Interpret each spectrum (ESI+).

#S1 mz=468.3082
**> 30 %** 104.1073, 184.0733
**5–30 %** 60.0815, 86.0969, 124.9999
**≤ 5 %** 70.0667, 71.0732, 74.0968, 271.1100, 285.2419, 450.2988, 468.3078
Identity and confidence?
[M+H]+ of LPC 14:0, C22H46NO7P (rule-based lipid annotation). Retention 5.1 min.
Annotated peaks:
m/z 60.0815 C3H10N+
m/z 86.0969 C5H12N+
m/z 104.1073 C5H14NO+
m/z 124.9999 C2H6O4P+
m/z 184.0733 C5H15NO4P+
m/z 468.3078 C22H47NO7P+ (precursor)

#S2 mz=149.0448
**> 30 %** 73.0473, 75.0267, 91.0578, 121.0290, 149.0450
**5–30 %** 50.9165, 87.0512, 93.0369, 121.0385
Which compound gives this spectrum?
Unassigned. Retention 5.2 min.

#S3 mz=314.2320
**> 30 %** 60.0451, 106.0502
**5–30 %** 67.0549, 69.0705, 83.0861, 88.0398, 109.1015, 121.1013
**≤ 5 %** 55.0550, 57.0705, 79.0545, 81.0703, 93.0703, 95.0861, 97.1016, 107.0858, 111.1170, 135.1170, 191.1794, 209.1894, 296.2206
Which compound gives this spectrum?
Ion formula C17H32NO4+; adduct and structure open. Class: Carboxylic acids and derivatives. Retention 5.3 min.
Annotated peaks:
m/z 60.0451 C2H6NO+
m/z 67.0549 C5H7+
m/z 69.0705 C5H9+
m/z 81.0703 C6H9+
m/z 83.0861 C6H11+
m/z 88.0398 C3H6NO2+
m/z 95.0861 C7H11+
m/z 106.0502 C3H8NO3+
m/z 109.1015 C8H13+
m/z 121.1013 C9H13+

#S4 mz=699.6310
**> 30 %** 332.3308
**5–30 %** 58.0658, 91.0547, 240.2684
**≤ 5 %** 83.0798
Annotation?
Unassigned. Retention 5.4 min.

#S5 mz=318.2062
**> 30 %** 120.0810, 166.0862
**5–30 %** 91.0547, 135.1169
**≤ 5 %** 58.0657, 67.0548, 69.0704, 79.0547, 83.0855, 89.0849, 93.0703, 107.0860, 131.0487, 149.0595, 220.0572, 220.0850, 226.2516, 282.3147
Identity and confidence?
Ion formula C19H28NO3+; adduct and structure open. Class: Carboxylic acids and derivatives. Retention 5.4 min.
Annotated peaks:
m/z 91.0547 C7H7+
m/z 93.0703 C7H9+
m/z 120.0810 C8H10N+
m/z 135.1169 C10H15+
m/z 166.0862 C9H12NO2+

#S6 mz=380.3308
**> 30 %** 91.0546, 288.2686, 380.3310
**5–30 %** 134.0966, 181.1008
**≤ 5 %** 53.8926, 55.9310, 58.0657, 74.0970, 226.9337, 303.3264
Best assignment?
Ion C27H42N+, likely [M]+ of C27H42N; structure open. Class: Benzene and substituted derivatives. Retention 5.4 min.
Annotated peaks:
m/z 58.0657 C3H8N+
m/z 91.0546 C7H7+
m/z 134.0966 C9H12N+
m/z 181.1008 C14H13+
m/z 288.2686 C20H34N+ loss of C7H8
m/z 380.3310 C27H42N+ (precursor)
Chance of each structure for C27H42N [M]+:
dibenzyl-dodecyl-methylazanium, CCCCCCCCCCCC[N+](C)(Cc1ccccc1)Cc1ccccc1 (48%)
not listed (52%)

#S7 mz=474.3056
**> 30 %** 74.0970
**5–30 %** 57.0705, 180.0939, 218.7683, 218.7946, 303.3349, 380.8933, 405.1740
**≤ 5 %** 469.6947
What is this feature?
No confident match or formula. Retention 5.4 min.

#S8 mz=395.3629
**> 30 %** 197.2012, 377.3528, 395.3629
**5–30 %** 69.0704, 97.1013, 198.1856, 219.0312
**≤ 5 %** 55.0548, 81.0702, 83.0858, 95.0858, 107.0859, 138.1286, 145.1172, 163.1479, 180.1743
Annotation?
Tentative composition C24H47N2O2+. Retention 5.4 min.
Annotated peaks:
m/z 69.0704 C5H9+
m/z 97.1013 C7H13+
m/z 180.1743 C12H22N+
m/z 197.2012 C12H25N2+
m/z 198.1856 C12H24NO+
m/z 377.3528 C24H45N2O+ loss of H2O
m/z 395.3629 C24H47N2O2+ (precursor)

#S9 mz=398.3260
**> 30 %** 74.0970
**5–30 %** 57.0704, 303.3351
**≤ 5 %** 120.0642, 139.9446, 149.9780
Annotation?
Ion formula C23H44NO4+; adduct and structure open. Retention 5.4 min.
Annotated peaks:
m/z 57.0704 C4H9+
m/z 74.0970 C4H12N+

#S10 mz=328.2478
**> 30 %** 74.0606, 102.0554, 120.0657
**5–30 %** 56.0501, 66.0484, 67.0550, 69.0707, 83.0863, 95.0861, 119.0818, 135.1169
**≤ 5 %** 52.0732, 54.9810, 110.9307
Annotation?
Ion C18H34NO4+, likely [M+H]+ of C18H33NO4; structure open. Class: Carboxylic acids and derivatives. Retention 5.5 min.
Annotated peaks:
m/z 56.0501 C3H6N+
m/z 67.0550 C5H7+
m/z 69.0707 C5H9+
m/z 74.0606 C3H8NO+
m/z 83.0863 C6H11+
m/z 95.0861 C7H11+
m/z 102.0554 C4H8NO2+
m/z 120.0657 C4H10NO3+
m/z 135.1169 C10H15+

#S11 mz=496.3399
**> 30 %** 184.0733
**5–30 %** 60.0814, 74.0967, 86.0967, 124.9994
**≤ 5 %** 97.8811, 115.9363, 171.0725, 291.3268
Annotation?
Ion formula C24H51NO7P+; adduct and structure open. Retention 5.5 min.
Annotated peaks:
m/z 60.0814 C3H10N+
m/z 74.0967 C4H12N+
m/z 86.0967 C5H12N+
m/z 124.9994 C2H6O4P+
m/z 184.0733 C5H15NO4P+

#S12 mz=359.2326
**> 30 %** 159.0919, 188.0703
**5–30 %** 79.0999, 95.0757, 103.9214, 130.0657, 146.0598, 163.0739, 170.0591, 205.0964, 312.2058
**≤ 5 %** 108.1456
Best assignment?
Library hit: C10:0 N-Acyl Tryptophan; C21H30N2O3; [M+H]+; CCCCCCCCCC(=O)NC(Cc1c[nH]c2ccccc12)C(=O)O. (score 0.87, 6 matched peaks). Retention 5.5 min.
Annotated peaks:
m/z 130.0657 C9H8N+ indolylmethyl (quinolinium)
m/z 146.0598 C9H8NO+
m/z 159.0919 C10H11N2+ tryptophan immonium
m/z 188.0703 C11H10NO2+ from *C(Cc1c[nH]c2ccccc12)C(=O)O

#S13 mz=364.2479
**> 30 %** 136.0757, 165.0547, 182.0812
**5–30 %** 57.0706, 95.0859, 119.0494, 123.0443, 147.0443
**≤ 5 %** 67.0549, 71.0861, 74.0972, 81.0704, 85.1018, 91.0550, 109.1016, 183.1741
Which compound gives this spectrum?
[M+H]+ of N-Dodecanoyl-L-Tyrosine (C21H33NO4); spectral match. CCCCCCCCCCCC(=O)NC(Cc1ccc(O)cc1)C(=O)O Branching and double-bond position are not determined by this spectrum. Belongs to Organic acids and derivatives > Carboxylic acids and derivatives. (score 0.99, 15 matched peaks). Retention 5.5 min.
Annotated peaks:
m/z 57.0706 C4H9+
m/z 67.0549 C5H7+
m/z 71.0861 C5H11+
m/z 81.0704 C6H9+
m/z 85.1018 C6H13+
m/z 91.0550 C7H7+
m/z 95.0859 C7H11+
m/z 109.1016 C8H13+
m/z 119.0494 C8H7O+
m/z 123.0443 C7H7O2+
m/z 136.0757 C8H10NO+
m/z 147.0443 C9H7O2+
m/z 165.0547 C9H9O3+
m/z 182.0812 C9H12NO3+
m/z 183.1741 C12H23O+

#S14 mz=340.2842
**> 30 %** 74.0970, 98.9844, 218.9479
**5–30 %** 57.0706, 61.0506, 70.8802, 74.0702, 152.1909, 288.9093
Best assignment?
Ion formula C20H38NO3+; adduct and structure open. Retention 5.5 min.
Annotated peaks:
m/z 57.0706 C4H9+
m/z 74.0970 C4H12N+
Chance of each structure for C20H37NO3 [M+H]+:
16-(butylamino)-16-oxohexadec-11-enoic acid, CCCCNC(=O)CCCC=CCCCCCCCCCC(=O)O (38%)
not listed (62%)

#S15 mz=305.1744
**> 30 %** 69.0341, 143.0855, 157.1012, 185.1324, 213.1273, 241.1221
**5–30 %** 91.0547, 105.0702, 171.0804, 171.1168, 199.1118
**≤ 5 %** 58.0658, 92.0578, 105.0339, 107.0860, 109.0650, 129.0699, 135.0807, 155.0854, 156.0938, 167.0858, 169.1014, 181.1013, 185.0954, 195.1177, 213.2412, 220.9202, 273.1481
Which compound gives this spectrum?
Ion formula C18H25O4+; adduct and structure open. Retention 5.6 min.
Annotated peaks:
m/z 69.0341 C4H5O+
m/z 91.0547 C7H7+
m/z 105.0702 C8H9+
m/z 129.0699 C10H9+
m/z 143.0855 C11H11+
m/z 157.1012 C12H13+
m/z 171.0804 C12H11O+
m/z 171.1168 C13H15+
m/z 185.1324 C14H17+
m/z 195.1177 C15H15+
m/z 199.1118 C14H15O+
m/z 213.1273 C15H17O+ loss of C3H8O3
m/z 241.1221 C16H17O2+ loss of C2H8O2

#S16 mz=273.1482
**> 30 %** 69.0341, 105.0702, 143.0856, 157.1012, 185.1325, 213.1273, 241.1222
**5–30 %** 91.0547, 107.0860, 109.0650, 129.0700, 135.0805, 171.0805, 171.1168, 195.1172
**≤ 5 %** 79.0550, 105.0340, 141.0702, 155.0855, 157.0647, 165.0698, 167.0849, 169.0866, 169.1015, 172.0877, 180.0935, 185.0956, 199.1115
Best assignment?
Ion formula C17H21O3+; adduct and structure open. Retention 5.6 min.
Annotated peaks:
m/z 69.0341 C4H5O+
m/z 91.0547 C7H7+
m/z 105.0702 C8H9+
m/z 107.0860 C8H11+
m/z 109.0650 C7H9O+
m/z 129.0700 C10H9+
m/z 135.0805 C9H11O+
m/z 143.0856 C11H11+
m/z 157.1012 C12H13+
m/z 171.0805 C12H11O+
m/z 171.1168 C13H15+
m/z 185.1325 C14H17+ loss of C3H4O3
m/z 195.1172 C15H15+ loss of C2H6O3
m/z 213.1273 C15H17O+ loss of C2H4O2
m/z 241.1222 C16H17O2+ loss of CH4O

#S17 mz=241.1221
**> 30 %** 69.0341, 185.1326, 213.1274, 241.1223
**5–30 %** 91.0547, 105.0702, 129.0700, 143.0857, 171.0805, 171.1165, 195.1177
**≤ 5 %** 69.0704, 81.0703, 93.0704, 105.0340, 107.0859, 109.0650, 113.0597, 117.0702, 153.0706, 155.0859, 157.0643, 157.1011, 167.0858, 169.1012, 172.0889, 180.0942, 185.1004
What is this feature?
Ion formula C16H17O2+; adduct and structure open. Retention 5.6 min.
Annotated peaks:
m/z 69.0341 C4H5O+
m/z 91.0547 C7H7+
m/z 105.0340 C7H5O+
m/z 105.0702 C8H9+
m/z 107.0859 C8H11+
m/z 129.0700 C10H9+
m/z 143.0857 C11H11+ loss of C5H6O2
m/z 157.0643 C11H9O+ loss of C5H8O
m/z 157.1011 C12H13+ loss of C4H4O2
m/z 171.0805 C12H11O+ loss of C4H6O
m/z 171.1165 C13H15+ loss of C3H2O2
m/z 185.1326 C14H17+ loss of C2O2
m/z 195.1177 C15H15+ loss of CH2O2
m/z 213.1274 C15H17O+ loss of CO
m/z 241.1223 C16H17O2+ (precursor)

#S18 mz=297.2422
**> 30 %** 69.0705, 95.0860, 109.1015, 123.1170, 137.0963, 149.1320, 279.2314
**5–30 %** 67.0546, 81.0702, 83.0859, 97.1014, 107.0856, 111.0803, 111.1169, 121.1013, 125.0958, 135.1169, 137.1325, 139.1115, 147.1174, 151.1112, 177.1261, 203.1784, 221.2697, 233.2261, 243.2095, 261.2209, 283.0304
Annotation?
Ion formula C18H33O3+; adduct and structure open. Retention 5.6 min.
Annotated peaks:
m/z 67.0546 C5H7+
m/z 69.0705 C5H9+
m/z 81.0702 C6H9+
m/z 83.0859 C6H11+
m/z 95.0860 C7H11+
m/z 97.1014 C7H13+
m/z 107.0856 C8H11+
m/z 109.1015 C8H13+
m/z 111.0803 C7H11O+
m/z 111.1169 C8H15+
m/z 121.1013 C9H13+
m/z 123.1170 C9H15+
m/z 125.0958 C8H13O+
m/z 135.1169 C10H15+
m/z 137.0963 C9H13O+
m/z 137.1325 C10H17+
m/z 139.1115 C9H15O+
m/z 147.1174 C11H15+
m/z 149.1320 C11H17+
m/z 151.1112 C10H15O+
m/z 233.2261 C17H29+ loss of CH2O2 + H2O
m/z 261.2209 C18H29O+ loss of 2 H2O
m/z 279.2314 C18H31O2+ loss of H2O

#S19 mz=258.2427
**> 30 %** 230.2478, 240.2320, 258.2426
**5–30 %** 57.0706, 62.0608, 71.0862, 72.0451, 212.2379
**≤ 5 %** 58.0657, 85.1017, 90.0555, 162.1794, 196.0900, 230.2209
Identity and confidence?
Ion C15H32NO2+, likely [M+H]+ of C15H31NO2; structure open. Retention 5.6 min.
Annotated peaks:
m/z 57.0706 C4H9+
m/z 62.0608 C2H8NO+
m/z 71.0862 C5H11+
m/z 72.0451 C3H6NO+
m/z 85.1017 C6H13+
m/z 212.2379 C14H30N+ loss of CH2O2
m/z 230.2478 C14H32NO+ loss of CO
m/z 240.2320 C15H30NO+ loss of H2O
m/z 258.2426 C15H32NO2+ (precursor)
Chance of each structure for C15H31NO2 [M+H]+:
CCCCCCCCCCCCN(C=O)CCO (in silico) (20%)
not listed (80%)

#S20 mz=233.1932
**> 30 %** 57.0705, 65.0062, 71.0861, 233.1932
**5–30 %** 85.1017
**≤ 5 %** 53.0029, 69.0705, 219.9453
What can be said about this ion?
Ion C13H29OS+, likely [M+H]+ of C13H28OS; structure open. Retention 5.7 min.
Annotated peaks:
m/z 57.0705 C4H9+
m/z 65.0062 CH5OS+
m/z 71.0861 C5H11+
m/z 85.1017 C6H13+
m/z 233.1932 C13H29OS+ (precursor)
Chance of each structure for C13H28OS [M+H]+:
1-methylsulfinyldodecane, CCCCCCCCCCCCS(C)=O (47%)
not listed (53%)

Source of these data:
Organisms in the study include: Botrytis cinerea, Bacillus subtilis
Instrument: Q Exactive HF
Study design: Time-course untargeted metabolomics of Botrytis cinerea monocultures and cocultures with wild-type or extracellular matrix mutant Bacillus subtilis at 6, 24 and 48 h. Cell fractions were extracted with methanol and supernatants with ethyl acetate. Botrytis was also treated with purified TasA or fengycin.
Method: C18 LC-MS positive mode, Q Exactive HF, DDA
Data set: Botrytis-Bacillus - Interaction
Repository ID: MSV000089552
